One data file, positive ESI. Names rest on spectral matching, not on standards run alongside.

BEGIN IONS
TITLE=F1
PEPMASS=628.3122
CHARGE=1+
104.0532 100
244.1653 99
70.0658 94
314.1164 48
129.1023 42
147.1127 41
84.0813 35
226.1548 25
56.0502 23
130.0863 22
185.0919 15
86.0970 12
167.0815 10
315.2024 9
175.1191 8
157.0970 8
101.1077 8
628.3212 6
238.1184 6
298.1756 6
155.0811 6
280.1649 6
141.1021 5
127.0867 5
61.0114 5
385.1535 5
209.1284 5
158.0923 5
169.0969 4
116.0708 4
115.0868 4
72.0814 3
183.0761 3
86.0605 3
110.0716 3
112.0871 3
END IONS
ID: Ion C27H46N7O8S+, likely [M+H]+ of C27H45N7O8S; structure open. Energy setting: 35.
Peak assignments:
  315.2024 C14H27N4O4+
  244.1653 C11H22N3O3+
  238.1184 C11H16N3O3+
  226.1548 C11H20N3O2+
  209.1284 C11H17N2O2+
  185.0919 C8H13N2O3+
  175.1191 C6H15N4O2+
  169.0969 C8H13N2O2+
  167.0815 C8H11N2O2+
  158.0923 C6H12N3O2+
  157.0970 C7H13N2O2+
  155.0811 C7H11N2O2+
  147.1127 C6H15N2O2+
  141.1021 C7H13N2O+
  130.0863 C6H12NO2+
  129.1023 C6H13N2O+
  127.0867 C6H11N2O+
  104.0532 C4H10NS+
  101.1077 C5H13N2+
  86.0970 C5H12N+
  84.0813 C5H10N+
  70.0658 C4H8N+
  61.0114 C2H5S+
  56.0502 C3H6N+
Structure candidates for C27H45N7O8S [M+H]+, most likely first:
  CSCCC(NC(=O)C(C)NC(=O)C1CCC(=O)N1)C(=O)NC(C)C(=O)N1CCCC1C(=O)NC(CCCCN)C(=O)O (in silico), p=0.14
  none of these, p=0.86

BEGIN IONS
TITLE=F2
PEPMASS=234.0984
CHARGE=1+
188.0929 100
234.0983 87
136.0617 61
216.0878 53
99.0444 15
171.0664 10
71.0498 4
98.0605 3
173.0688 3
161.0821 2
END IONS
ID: Ion C10H12N5O2+, likely [M+H]+ of C10H11N5O2; structure open. Energy setting: 35.
Peak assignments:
  234.0983 precursor
  216.0878 C10H10N5O+ (H2O lost)
  188.0929 C9H10N5+ (CH2O2 lost)
  171.0664 C9H7N4+ (CH5NO2 lost)
  136.0617 C5H6N5+ (C5H6O2 lost)
  99.0444 C5H7O2+
Structure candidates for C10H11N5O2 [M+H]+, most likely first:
  2-methyl-4-(7H-purin-6-ylamino)but-2-enoic acid, CC(=CCNc1ncnc2nc[nH]c12)C(=O)O (in silico), p=0.13
  none of these, p=0.87

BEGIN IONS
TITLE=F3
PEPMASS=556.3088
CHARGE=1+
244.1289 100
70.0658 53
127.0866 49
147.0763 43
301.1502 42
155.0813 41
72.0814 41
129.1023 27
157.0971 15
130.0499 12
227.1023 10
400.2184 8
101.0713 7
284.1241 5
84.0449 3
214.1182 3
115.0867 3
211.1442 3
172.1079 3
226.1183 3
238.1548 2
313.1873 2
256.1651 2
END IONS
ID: Ion C24H42N7O8+, likely [M+H]+ of C24H41N7O8; structure open. Energy setting: 35.
Peak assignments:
  400.2184 C17H30N5O6+
  301.1502 C12H21N4O5+
  284.1241 C12H18N3O5+
  244.1289 C10H18N3O4+
  227.1023 C10H15N2O4+
  157.0971 C7H13N2O2+
  155.0813 C7H11N2O2+
  147.0763 C5H11N2O3+
  130.0499 C5H8NO3+
  129.1023 C6H13N2O+
  127.0866 C6H11N2O+
  101.0713 C4H9N2O+
  72.0814 C4H10N+
  70.0658 C4H8N+

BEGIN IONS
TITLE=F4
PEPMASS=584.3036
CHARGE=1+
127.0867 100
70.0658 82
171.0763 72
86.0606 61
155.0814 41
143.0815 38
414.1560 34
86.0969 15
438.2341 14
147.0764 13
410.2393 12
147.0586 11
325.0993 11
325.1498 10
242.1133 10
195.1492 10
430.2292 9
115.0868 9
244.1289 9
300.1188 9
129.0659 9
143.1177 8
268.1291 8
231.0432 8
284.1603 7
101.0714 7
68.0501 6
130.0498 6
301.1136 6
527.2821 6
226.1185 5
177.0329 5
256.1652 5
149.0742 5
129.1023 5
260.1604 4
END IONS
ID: Ion C25H42N7O9+, likely [M+H]+ of C25H41N7O9; structure open. Energy setting: 35.
Peak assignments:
  527.2821 C23H39N6O8+ (C2H3NO lost)
  438.2341 C20H32N5O6+
  430.2292 C18H32N5O7+
  325.1498 C13H25O9+
  325.0993 C9H17N4O9+
  300.1188 C12H18N3O6+
  284.1603 C13H22N3O4+
  268.1291 C12H18N3O4+
  260.1604 C11H22N3O4+
  256.1652 C12H22N3O3+
  244.1289 C10H18N3O4+
  242.1133 C10H16N3O4+
  226.1185 C10H16N3O3+
  195.1492 C11H19N2O+
  171.0763 C7H11N2O3+
  155.0814 C7H11N2O2+
  147.0764 C5H11N2O3+
  143.1177 C7H15N2O+
  143.0815 C6H11N2O2+
  130.0498 C5H8NO3+
  129.1023 C6H13N2O+
  129.0659 C5H9N2O2+
  127.0867 C6H11N2O+
  115.0868 C5H11N2O+
  101.0714 C4H9N2O+
  86.0969 C5H12N+
  86.0606 C4H8NO+
  70.0658 C4H8N+
  68.0501 C4H6N+
Structure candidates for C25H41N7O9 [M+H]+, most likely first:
  CC(C)CC(NC(=O)CNC(=O)C1CC(O)CN1C(=O)C1CCCN1C(=O)CN)C(=O)NC(CCC(N)=O)C(=O)O (in silico), p=0.08
  CCC(C)C(NC(=O)CNC(=O)C1CC(O)CN1C(=O)C1CCCN1C(=O)CN)C(=O)NC(CCC(N)=O)C(=O)O (in silico), p=0.04
  none of these, p=0.88

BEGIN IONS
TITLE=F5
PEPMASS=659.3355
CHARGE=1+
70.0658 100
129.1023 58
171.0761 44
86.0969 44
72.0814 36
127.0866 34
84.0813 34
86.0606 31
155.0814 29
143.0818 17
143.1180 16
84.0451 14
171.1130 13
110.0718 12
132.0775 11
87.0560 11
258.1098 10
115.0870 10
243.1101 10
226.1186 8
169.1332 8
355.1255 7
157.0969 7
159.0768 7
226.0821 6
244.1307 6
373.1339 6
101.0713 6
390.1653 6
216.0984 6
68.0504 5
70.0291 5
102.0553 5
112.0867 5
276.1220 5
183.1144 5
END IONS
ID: Ion formula C27H47N8O11+; adduct and structure open. Another ion of the same compound would help confirm this. Energy setting: 35.
Peak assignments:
  355.1255 C14H19N4O7+
  258.1098 C11H12N7O+
  244.1307 C11H14N7+
  243.1101 C10H11N8+
  226.1186 C10H16N3O3+
  226.0821 C9H12N3O4+
  216.0984 C8H14N3O4+
  171.1130 C8H15N2O2+
  171.0761 C7H11N2O3+
  169.1332 C9H17N2O+
  159.0768 C6H11N2O3+
  157.0969 C7H13N2O2+
  155.0814 C7H11N2O2+
  143.1180 C7H15N2O+
  143.0818 C6H11N2O2+
  132.0775 C4H10N3O2+
  129.1023 C6H13N2O+
  127.0866 C6H11N2O+
  115.0870 C5H11N2O+
  112.0867 C5H10N3+
  110.0718 C5H8N3+
  102.0553 C4H8NO2+
  101.0713 C4H9N2O+
  87.0560 C3H7N2O+
  86.0969 C5H12N+
  86.0606 C4H8NO+
  84.0813 C5H10N+
  84.0451 C4H6NO+
  72.0814 C4H10N+
  70.0658 C4H8N+
  70.0291 C3H4NO+
  68.0504 C4H6N+

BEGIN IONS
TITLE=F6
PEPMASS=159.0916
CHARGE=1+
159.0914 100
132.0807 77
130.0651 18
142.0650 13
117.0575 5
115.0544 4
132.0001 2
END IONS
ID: Ion C10H11N2+, likely [M+H]+ of C10H10N2; structure open. Energy setting: 35.
Peak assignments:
  159.0914 precursor
  142.0650 C10H8N+ (NH3 lost)
  132.0807 C9H10N+ (HCN lost)
  130.0651 C9H8N+ (CH3N lost)
  115.0544 C9H7+ (CH4N2 lost)
Structure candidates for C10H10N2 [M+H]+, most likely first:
  1,2,3,4-tetrahydropyrrolo[2,3-b]indole, c1ccc2c3c([nH]c2c1)NCC3, p=0.15
  none of these, p=0.85

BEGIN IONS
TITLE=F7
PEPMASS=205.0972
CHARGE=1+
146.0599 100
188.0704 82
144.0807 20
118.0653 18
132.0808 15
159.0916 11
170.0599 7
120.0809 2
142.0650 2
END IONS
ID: [M+H]+, C11H12N2O2, NC(Cc1c[nH]c2ccccc12)C(=O)O, Tryptophan [level 2] The spectrum does not separate it from O=C(O)CNCc1c[nH]c2ccccc12. Energy setting: 35.
Peak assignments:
  188.0704 C11H10NO2+ (NH3 lost)
  170.0599 C11H8NO+ (H2O + NH3 lost)
  159.0916 C10H11N2+ (CH2O2 lost)
  146.0599 C9H8NO+ (C2H5NO lost)
  144.0807 C10H10N+ (CH3NO2 lost)
  142.0650 C10H8N+ (CH5NO2 lost)
  132.0808 C9H10N+ (C2H3NO2 lost)
  118.0653 C8H8N+ (C3H5NO2 lost)

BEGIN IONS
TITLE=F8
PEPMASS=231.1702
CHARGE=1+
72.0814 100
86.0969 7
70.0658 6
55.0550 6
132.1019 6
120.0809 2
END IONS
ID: Ion C11H23N2O3+, likely [M+H]+ of C11H22N2O3; structure open. Energy setting: 35.
Peak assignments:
  132.1019 C6H14NO2+ (C5H9NO lost)
  86.0969 C5H12N+
  72.0814 C4H10N+
  70.0658 C4H8N+
  55.0550 C4H7+
Structure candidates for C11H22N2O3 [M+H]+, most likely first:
  Valylleucine, CC(C)CC(NC(=O)C(N)C(C)C)C(=O)O, p=0.08
  ValylIsoleucine, CCC(C)C(NC(=O)C(N)C(C)C)C(=O)O, p=0.05
  none of these, p=0.87

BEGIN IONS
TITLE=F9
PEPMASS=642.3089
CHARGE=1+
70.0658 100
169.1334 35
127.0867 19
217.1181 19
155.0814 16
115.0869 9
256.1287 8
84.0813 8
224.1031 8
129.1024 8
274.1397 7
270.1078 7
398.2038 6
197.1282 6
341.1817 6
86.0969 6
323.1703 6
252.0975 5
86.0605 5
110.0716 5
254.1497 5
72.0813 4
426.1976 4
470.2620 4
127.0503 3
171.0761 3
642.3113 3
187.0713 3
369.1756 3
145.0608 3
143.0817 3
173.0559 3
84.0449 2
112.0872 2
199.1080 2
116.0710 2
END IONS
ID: Ion C27H44N7O11+, likely [M+H]+ of C27H43N7O11; structure open. Energy setting: 35.
Peak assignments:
  642.3113 precursor
  426.1976 C17H32NO11+
  398.2038 C17H28N5O6+
  323.1703 C14H27O8+
  274.1397 C11H20N3O5+
  256.1287 C11H18N3O4+
  254.1497 C12H20N3O3+
  252.0975 C11H14N3O4+
  224.1031 C10H14N3O3+
  217.1181 C9H17N2O4+
  197.1282 C10H17N2O2+
  169.1334 C9H17N2O+
  155.0814 C7H11N2O2+
  129.1024 C6H13N2O+
  127.0867 C6H11N2O+
  115.0869 C5H11N2O+
  110.0716 C5H8N3+
  86.0969 C5H12N+
  86.0605 C4H8NO+
  84.0813 C5H10N+
  72.0813 C4H10N+
  70.0658 C4H8N+
Structure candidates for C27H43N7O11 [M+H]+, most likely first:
  CC(C)C(NC(=O)C1CCCN1C(=O)CNC(=O)C(N)CC(=O)O)C(=O)NCC(=O)N1CCCC1C(=O)NC(C(=O)O)C(C)O (in silico), p=0.17
  none of these, p=0.83

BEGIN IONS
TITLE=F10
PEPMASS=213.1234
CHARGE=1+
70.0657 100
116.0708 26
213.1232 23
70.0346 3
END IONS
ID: Ion C10H17N2O3+, likely [M+H]+ of C10H16N2O3; structure open. Energy setting: 35.
Peak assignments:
  213.1232 precursor
  116.0708 C5H10NO2+ (C5H7NO lost)
  70.0657 C4H8N+
Structure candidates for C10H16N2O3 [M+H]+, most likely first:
  Pro-Pro, O=C(O)C1CCCN1C(=O)C1CCCN1, p=0.30
  none of these, p=0.70

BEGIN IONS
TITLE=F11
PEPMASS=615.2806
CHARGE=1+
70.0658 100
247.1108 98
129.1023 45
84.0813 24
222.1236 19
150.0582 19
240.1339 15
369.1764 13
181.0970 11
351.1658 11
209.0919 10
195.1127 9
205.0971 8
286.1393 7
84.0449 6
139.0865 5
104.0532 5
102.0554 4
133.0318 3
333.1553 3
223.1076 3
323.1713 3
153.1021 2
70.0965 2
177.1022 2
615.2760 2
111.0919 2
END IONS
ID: Ion C26H43N6O9S+, likely [M+H]+ of C26H42N6O9S; structure open. Likely class: Polypeptides. Energy setting: 35.
Peak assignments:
  615.2760 precursor
  286.1393 C12H20N3O5+
  240.1339 C11H18N3O3+
  222.1236 C11H16N3O2+
  209.0919 C10H13N2O3+
  205.0971 C11H13N2O2+
  195.1127 C10H15N2O2+
  181.0970 C9H13N2O2+
  150.0582 C5H12NO2S+
  139.0865 C7H11N2O+
  129.1023 C6H13N2O+
  104.0532 C4H10NS+
  84.0813 C5H10N+
  84.0449 C4H6NO+
  70.0658 C4H8N+
Structure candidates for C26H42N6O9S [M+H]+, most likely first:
  CSCCC(NC(=O)C1CCCN1C(=O)C(CCC(=O)O)NC(=O)C(CCCCN)NC(=O)C1CCC(=O)N1)C(=O)O (in silico), p=0.21
  none of these, p=0.79

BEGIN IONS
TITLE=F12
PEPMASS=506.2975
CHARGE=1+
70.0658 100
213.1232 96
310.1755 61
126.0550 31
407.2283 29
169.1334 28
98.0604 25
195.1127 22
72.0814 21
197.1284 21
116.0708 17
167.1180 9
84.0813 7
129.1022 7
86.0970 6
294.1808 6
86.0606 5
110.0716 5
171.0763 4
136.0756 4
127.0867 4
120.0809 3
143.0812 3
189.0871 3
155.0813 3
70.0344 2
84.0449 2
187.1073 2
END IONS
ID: Ion C25H40N5O6+, likely [M+H]+ of C25H39N5O6; structure open. Energy setting: 35.
Peak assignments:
  407.2283 C20H31N4O5+ (C5H9NO lost)
  294.1808 C15H24N3O3+
  213.1232 C10H17N2O3+
  197.1284 C10H17N2O2+
  195.1127 C10H15N2O2+
  171.0763 C7H11N2O3+
  169.1334 C9H17N2O+
  167.1180 C9H15N2O+
  129.1022 C6H13N2O+
  126.0550 C6H8NO2+
  116.0708 C5H10NO2+
  110.0716 C5H8N3+
  98.0604 C5H8NO+
  86.0970 C5H12N+
  86.0606 C4H8NO+
  84.0813 C5H10N+
  72.0814 C4H10N+
  70.0658 C4H8N+
Structure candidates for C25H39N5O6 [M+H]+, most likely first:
  CC(C)C(N)C(=O)N1CCCC1C(=O)N1CCCC1C(=O)N1CCCC1C(=O)N1CCCC1C(=O)O (in silico), p=0.20
  CC(C)C(NC(=O)C1CCCN1)C(=O)N1CCCC1C(=O)N1CCCC1C(=O)N1CCCC1C(=O)O (in silico), p=0.03
  none of these, p=0.77
